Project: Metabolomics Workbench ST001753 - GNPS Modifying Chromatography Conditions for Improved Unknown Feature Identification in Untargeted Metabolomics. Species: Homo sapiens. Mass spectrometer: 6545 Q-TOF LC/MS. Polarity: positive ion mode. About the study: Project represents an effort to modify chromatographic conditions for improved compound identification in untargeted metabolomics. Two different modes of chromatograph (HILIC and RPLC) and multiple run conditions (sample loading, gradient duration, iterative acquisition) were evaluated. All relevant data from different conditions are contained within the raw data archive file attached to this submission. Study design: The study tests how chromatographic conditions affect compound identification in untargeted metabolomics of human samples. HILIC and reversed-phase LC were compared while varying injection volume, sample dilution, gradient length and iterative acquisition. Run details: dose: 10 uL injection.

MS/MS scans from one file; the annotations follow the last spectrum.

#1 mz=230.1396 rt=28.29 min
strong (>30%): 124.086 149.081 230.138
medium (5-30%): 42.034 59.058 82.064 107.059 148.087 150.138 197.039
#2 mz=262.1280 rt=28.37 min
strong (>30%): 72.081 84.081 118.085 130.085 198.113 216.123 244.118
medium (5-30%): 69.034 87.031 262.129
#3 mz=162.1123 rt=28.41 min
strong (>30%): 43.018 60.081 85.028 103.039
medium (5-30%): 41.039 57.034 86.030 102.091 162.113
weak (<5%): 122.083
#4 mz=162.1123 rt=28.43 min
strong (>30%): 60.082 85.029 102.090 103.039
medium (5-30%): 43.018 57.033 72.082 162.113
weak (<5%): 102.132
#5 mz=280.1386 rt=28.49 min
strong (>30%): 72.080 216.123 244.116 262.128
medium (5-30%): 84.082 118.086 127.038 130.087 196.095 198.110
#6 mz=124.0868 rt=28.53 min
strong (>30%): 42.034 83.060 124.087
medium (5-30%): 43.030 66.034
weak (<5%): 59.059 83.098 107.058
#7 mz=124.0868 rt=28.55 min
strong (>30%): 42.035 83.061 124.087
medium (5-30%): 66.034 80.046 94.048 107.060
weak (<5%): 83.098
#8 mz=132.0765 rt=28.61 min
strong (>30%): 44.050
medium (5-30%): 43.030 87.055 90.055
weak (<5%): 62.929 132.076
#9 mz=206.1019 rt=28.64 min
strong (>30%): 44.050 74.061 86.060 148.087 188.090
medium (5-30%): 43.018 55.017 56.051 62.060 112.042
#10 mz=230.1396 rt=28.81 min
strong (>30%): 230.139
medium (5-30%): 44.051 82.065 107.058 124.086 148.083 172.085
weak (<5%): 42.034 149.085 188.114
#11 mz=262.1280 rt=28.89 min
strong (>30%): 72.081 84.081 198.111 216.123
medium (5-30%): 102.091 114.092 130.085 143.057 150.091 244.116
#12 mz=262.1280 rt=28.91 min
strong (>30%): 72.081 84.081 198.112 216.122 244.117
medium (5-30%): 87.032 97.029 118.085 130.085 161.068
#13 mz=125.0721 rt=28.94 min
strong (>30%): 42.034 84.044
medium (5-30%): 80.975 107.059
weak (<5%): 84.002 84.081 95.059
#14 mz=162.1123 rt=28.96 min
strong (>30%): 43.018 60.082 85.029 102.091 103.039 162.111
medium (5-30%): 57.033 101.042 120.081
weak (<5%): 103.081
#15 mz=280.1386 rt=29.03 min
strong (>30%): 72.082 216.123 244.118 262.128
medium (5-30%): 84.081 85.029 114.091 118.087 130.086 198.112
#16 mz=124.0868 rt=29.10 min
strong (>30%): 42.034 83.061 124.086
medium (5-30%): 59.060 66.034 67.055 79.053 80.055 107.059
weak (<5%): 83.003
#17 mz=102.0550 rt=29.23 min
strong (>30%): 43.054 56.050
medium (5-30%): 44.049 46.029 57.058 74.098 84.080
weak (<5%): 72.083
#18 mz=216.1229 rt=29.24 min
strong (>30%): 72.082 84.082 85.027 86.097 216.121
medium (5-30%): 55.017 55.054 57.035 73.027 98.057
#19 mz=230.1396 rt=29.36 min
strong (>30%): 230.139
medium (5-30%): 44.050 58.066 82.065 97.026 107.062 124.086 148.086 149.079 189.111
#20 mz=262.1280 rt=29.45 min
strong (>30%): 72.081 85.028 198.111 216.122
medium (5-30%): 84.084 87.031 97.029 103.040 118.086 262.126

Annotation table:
1 (230.1396): Ion formula C12H16N5+; adduct and structure open. Class: Diazines.
2 (262.1280): Assigned ions: 244.118 C11H18NO5+, 216.123 C10H18NO4+, 198.113 C10H16NO3+, 130.085 C6H12NO2+, 84.081 C5H10N+, 72.081 C4H10N+. Ion formula C11H20NO6+; adduct and structure open. Class: Carboxylic acids and derivatives. Estimated probability 1.00.
Chance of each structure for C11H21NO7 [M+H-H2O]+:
N-(1-Deoxy-1-fructosyl)valine, CC(C)C(NCC1(O)OC(CO)C(O)C1O)C(=O)O: 15%
CC(C)C(NCC(=O)C(O)C(O)C(O)CO)C(=O)O: 10%
N-(1-deoxy-fructopyranos-1-yl)-valine betaine, CC(C)C(NCC1(O)OCC(O)C(O)C1O)C(=O)O: 4%
something else: 71%
3 (162.1123): Ion formula C7H16NO3+; adduct and structure open. Class: Organonitrogen compounds. Estimated probability 1.00.
4 (162.1123): Ion formula C7H16NO3+; adduct and structure open. Class: Organonitrogen compounds. Estimated probability 1.00.
5 (280.1386): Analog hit: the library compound | CC(C)(C)C(N)C(=O)OCC(=O)C(O)C(O)C(O)CO | [M+H]+ | delta -14.0157 | -CH2. Likely C11H21NO7, observed as [M+H]+. The scaffold is a hypothesis.
6 (124.0868): Ion formula C6H10N3+; adduct and structure open.
7 (124.0868): Ion formula C6H10N3+; adduct and structure open.
8 (132.0765): C4H9N3O2, seen as [M+H]+; assigned to Creatine, CN(CC(=O)O)C(=N)N. Class: Carboxylic acids and derivatives. Estimated probability 0.91.
Chance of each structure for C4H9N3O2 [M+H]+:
Creatine, CN(CC(=O)O)C(=N)N: 91%
something else: 9%
9 (206.1019): Ion formula C8H16NO5+; adduct and structure open. Estimated probability 0.99.
10 (230.1396): Ion formula C12H16N5+; adduct and structure open. Class: Diazines.
11 (262.1280): Assigned ions: 216.123 C10H18NO4+, 198.111 C10H16NO3+, 84.081 C5H10N+, 72.081 C4H10N+. Ion formula C11H20NO6+; adduct and structure open. Class: Carboxylic acids and derivatives. Estimated probability 1.00.
Chance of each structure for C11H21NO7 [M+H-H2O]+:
N-(1-Deoxy-1-fructosyl)valine, CC(C)C(NCC1(O)OC(CO)C(O)C1O)C(=O)O: 15%
CC(C)C(NCC(=O)C(O)C(O)C(O)CO)C(=O)O: 10%
N-(1-deoxy-fructopyranos-1-yl)-valine betaine, CC(C)C(NCC1(O)OCC(O)C(O)C1O)C(=O)O: 4%
something else: 71%
12 (262.1280): Ion formula C11H20NO6+; adduct and structure open. Class: Carboxylic acids and derivatives.
Chance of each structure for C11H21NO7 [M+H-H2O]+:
N-(1-Deoxy-1-fructosyl)valine, CC(C)C(NCC1(O)OC(CO)C(O)C1O)C(=O)O: 15%
CC(C)C(NCC(=O)C(O)C(O)C(O)CO)C(=O)O: 10%
N-(1-deoxy-fructopyranos-1-yl)-valine betaine, CC(C)C(NCC1(O)OCC(O)C(O)C1O)C(=O)O: 4%
something else: 71%
13 (125.0721): Ion formula C6H9N2O+; adduct and structure open.
14 (162.1123): Ion formula C7H16NO3+; adduct and structure open. Class: Organonitrogen compounds. Estimated probability 1.00.
15 (280.1386): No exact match. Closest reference: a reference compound, CC(C)(C)C(N)C(=O)OCC(=O)C(O)C(O)C(O)CO ([M+H]+ 294.1547), shifted by -14.0157 (-CH2). That gives C11H21NO7 ([M+H]+). Probably one CH2 fewer (demethylated form or lower homolog); the site is not known. The link is tentative.
16 (124.0868): Ion formula C6H10N3+; adduct and structure open.
17 (102.0550): Ion C4H8NO2+, likely [M+H]+ of C4H7NO2; structure open. Class: Carboxylic acids and derivatives.
18 (216.1229): Ion formula C10H18NO4+; adduct and structure open.
19 (230.1396): Ion formula C12H16N5+; adduct and structure open. Class: Diazines.
20 (262.1280): [M+H]+ of CAR 4:1;O2, C11H19NO6 (rule-based lipid annotation). Only the carbons, unsaturation and extra oxygens of the chain are known.
